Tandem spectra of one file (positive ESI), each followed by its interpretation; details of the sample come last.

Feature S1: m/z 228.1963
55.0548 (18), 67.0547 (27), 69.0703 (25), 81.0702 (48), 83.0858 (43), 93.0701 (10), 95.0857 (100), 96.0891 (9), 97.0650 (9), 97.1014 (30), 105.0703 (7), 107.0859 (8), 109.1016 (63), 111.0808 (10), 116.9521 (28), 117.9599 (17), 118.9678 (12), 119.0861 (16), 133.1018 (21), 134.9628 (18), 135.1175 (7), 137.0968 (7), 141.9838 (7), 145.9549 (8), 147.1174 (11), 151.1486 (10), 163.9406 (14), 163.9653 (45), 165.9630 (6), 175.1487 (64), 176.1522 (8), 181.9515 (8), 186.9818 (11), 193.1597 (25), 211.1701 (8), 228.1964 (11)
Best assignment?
Composition C13H26NO2+; not identified further. Observed at 247 s.

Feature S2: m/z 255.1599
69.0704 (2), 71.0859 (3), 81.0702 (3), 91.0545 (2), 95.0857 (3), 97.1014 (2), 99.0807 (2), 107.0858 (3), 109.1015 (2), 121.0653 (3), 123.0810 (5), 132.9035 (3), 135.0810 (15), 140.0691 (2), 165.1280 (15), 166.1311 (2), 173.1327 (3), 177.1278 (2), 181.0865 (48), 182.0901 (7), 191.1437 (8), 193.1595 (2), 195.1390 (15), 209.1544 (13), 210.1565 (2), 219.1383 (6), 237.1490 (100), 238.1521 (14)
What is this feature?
C14H23O4+; most likely C14H22O4 as [M+H]+. No structure assigned. Observed at 242 s.

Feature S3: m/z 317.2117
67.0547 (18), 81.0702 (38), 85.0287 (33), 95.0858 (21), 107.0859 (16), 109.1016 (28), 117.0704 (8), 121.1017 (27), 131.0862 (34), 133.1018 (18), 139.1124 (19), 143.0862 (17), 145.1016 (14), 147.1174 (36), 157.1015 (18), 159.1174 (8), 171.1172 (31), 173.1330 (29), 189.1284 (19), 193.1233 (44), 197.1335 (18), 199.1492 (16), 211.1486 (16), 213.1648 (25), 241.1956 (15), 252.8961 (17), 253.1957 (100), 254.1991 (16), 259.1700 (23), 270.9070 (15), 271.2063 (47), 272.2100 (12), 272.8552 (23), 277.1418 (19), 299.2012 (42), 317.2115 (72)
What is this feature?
Composition C20H29O3+; not identified further. Observed at 245 s.

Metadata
Sample origin: Mus musculus
Instrument: Q Exactive
Preparation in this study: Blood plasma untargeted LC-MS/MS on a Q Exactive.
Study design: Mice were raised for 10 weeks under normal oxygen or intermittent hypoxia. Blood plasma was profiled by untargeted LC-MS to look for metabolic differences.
Material: blood plasma
Time: 10 weeks
Title: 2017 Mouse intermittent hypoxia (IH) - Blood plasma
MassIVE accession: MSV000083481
